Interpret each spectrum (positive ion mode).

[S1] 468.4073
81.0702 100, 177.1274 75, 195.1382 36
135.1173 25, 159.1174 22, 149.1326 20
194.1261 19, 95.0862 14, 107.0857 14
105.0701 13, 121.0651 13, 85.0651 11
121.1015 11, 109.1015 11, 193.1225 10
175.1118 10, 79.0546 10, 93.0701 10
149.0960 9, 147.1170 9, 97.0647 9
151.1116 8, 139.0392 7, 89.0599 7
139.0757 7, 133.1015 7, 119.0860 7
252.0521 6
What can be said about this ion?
Likely formula C28H50O4 ([M+NH4]+, ion C28H54NO4+). Estimated probability 0.90. Retention time: 8.7 min.
Assigned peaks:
- 79.0546 C6H7+
- 81.0702 C6H9+
- 85.0651 C5H9O+
- 93.0701 C7H9+
- 95.0862 C7H11+
- 97.0647 C6H9O+
- 105.0701 C8H9+
- 107.0857 C8H11+
- 109.1015 C8H13+
- 119.0860 C9H11+
- 121.0651 C8H9O+
- 135.1173 C10H15+
- 139.0392 C7H7O3+
- 139.0757 C8H11O2+
- 149.1326 C11H17+
- 151.1116 C10H15O+
- 159.1174 C12H15+
- 175.1118 C12H15O+
- 177.1274 C12H17O+
- 193.1225 C12H17O2+
- 195.1382 C12H19O2+

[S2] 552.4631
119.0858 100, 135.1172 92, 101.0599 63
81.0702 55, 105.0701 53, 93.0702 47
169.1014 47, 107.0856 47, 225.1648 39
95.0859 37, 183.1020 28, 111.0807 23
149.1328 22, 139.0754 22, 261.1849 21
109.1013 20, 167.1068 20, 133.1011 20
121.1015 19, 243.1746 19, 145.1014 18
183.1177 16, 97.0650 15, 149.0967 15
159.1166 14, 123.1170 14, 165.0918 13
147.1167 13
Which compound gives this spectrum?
Ion C33H62NO5+; neutral C33H58O5, RDBE 5; structure open. Retention time: 8.7 min.
Assigned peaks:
- 81.0702 C6H9+
- 93.0702 C7H9+
- 95.0859 C7H11+
- 97.0650 C6H9O+
- 101.0599 C5H9O2+
- 105.0701 C8H9+
- 107.0856 C8H11+
- 109.1013 C8H13+
- 111.0807 C7H11O+
- 119.0858 C9H11+
- 123.1170 C9H15+
- 135.1172 C10H15+
- 139.0754 C8H11O2+
- 149.1328 C11H17+
- 159.1166 C12H15+
- 165.0918 C10H13O2+
- 167.1068 C10H15O2+
- 169.1014 C13H13+
- 183.1020 C10H15O3+
- 183.1177 C14H15+
- 225.1648 C17H21+
- 243.1746 C17H23O+
- 261.1849 C17H25O2+

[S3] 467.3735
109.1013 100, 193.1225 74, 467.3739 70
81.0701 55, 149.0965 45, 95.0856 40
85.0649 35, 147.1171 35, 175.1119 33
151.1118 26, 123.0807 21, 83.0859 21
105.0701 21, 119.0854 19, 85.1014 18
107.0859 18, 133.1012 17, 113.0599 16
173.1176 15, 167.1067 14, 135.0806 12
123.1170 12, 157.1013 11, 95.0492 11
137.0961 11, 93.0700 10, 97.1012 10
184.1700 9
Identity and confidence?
Precursor ion composition C28H51O5+; no structure assigned. Retention time: 8.7 min.
Assigned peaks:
- 81.0701 C6H9+
- 83.0859 C6H11+
- 85.0649 C5H9O+
- 85.1014 C6H13+
- 93.0700 C7H9+
- 95.0492 C6H7O+
- 95.0856 C7H11+
- 97.1012 C7H13+
- 105.0701 C8H9+
- 107.0859 C8H11+
- 109.1013 C8H13+
- 113.0599 C6H9O2+
- 119.0854 C9H11+
- 123.1170 C9H15+
- 137.0961 C9H13O+
- 151.1118 C10H15O+
- 157.1013 C12H13+
- 167.1067 C10H15O2+
- 173.1176 C9H17O3+
- 175.1119 C12H15O+
- 193.1225 C12H17O2+
- 467.3739 C28H51O5+ precursor

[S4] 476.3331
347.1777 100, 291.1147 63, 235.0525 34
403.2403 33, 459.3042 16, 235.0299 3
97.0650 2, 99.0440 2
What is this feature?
Unknown. Retention time: 8.7 min.

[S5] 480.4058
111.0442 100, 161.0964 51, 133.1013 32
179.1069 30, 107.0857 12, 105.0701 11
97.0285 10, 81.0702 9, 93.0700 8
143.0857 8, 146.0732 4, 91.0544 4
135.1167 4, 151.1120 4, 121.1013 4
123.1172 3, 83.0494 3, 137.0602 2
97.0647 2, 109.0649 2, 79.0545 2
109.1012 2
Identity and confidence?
Ion formula C29H54NO4+; adduct and structure open. Estimated probability 0.98. Retention time: 8.7 min.
Assigned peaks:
- 81.0702 C6H9+
- 91.0544 C7H7+
- 93.0700 C7H9+
- 97.0285 C5H5O2+
- 105.0701 C8H9+
- 107.0857 C8H11+
- 111.0442 C6H7O2+
- 143.0857 C11H11+
- 161.0964 C11H13O+
- 179.1069 C11H15O2+

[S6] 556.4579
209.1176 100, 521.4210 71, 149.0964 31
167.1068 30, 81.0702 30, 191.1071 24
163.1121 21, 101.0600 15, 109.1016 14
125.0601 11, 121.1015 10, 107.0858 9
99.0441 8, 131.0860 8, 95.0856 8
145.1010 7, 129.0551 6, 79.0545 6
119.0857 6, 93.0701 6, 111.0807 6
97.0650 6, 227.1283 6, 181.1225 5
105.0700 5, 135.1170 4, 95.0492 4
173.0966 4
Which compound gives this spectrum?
Likely formula C32H58O6 ([M+NH4]+, ion C32H62NO6+). Estimated probability 0.74. Retention time: 8.7 min.
Assigned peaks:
- 79.0545 C6H7+
- 81.0702 C6H9+
- 93.0701 C7H9+
- 95.0856 C7H11+
- 97.0650 C6H9O+
- 99.0441 C5H7O2+
- 101.0600 C5H9O2+
- 105.0700 C8H9+
- 107.0858 C8H11+
- 109.1016 C8H13+
- 111.0807 C7H11O+
- 119.0857 C9H11+
- 125.0601 C7H9O2+
- 129.0551 C6H9O3+
- 131.0860 C10H11+
- 135.1170 C10H15+
- 163.1121 C11H15O+
- 167.1068 C10H15O2+
- 181.1225 C11H17O2+
- 191.1071 C12H15O2+
- 209.1176 C12H17O3+
- 227.1283 C12H19O4+
- 521.4210 C32H57O5+ (loss of H2O + NH3)

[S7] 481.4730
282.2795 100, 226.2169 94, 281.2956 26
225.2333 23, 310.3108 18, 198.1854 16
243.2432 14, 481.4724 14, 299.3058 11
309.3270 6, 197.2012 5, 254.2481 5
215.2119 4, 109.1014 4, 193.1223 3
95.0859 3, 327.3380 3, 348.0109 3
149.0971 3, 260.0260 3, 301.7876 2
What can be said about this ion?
Likely formula C30H60N2O2 ([M+H]+, ion C30H61N2O2+). Estimated probability 0.95. Retention time: 8.9 min.
Assigned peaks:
- 109.1014 C8H13+
- 197.2012 C12H25N2+
- 198.1854 C12H24NO+
- 215.2119 C12H27N2O+
- 225.2333 C14H29N2+
- 226.2169 C14H28NO+
- 243.2432 C14H31N2O+
- 254.2481 C16H32NO+
- 281.2956 C18H37N2+
- 282.2795 C18H36NO+ (loss of C12H25NO)
- 299.3058 C18H39N2O+ (loss of C12H22O)
- 309.3270 C20H41N2+ (loss of C10H20O2)
- 310.3108 C20H40NO+ (loss of C10H21NO)
- 481.4724 C30H61N2O2+ precursor
Candidates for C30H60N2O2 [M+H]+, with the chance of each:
- CCCCCCCCCCCCCCCC(=O)NCCNC(=O)CCCCCCCCCCC (in silico) (18%)
- none of these (82%)

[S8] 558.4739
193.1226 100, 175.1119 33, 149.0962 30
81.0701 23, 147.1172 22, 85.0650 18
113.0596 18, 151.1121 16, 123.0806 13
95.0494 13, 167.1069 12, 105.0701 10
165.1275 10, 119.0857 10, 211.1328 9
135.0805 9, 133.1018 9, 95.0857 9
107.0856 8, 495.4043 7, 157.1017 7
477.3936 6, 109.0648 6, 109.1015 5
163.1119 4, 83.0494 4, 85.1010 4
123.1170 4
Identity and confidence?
Level 4: C32H60O6 | [M+NH4]+. Retention time: 9.0 min.
Assigned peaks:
- 81.0701 C6H9+
- 83.0494 C5H7O+
- 85.0650 C5H9O+
- 85.1010 C6H13+
- 95.0494 C6H7O+
- 95.0857 C7H11+
- 105.0701 C8H9+
- 107.0856 C8H11+
- 109.0648 C7H9O+
- 109.1015 C8H13+
- 113.0596 C6H9O2+
- 119.0857 C9H11+
- 123.1170 C9H15+
- 151.1121 C10H15O+
- 157.1017 C12H13+
- 163.1119 C11H15O+
- 165.1275 C11H17O+
- 167.1069 C10H15O2+
- 175.1119 C12H15O+
- 193.1226 C12H17O2+
- 211.1328 C12H19O3+
- 477.3936 C30H53O4+ (loss of C2H11NO2)
- 495.4043 C30H55O5+ (loss of C2H9NO)

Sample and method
Instrument: Q Exactive
Study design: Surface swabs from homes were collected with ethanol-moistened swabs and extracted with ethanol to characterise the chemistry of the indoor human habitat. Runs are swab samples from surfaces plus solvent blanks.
This injection: run type: blank
Study: Homechem LCMS data
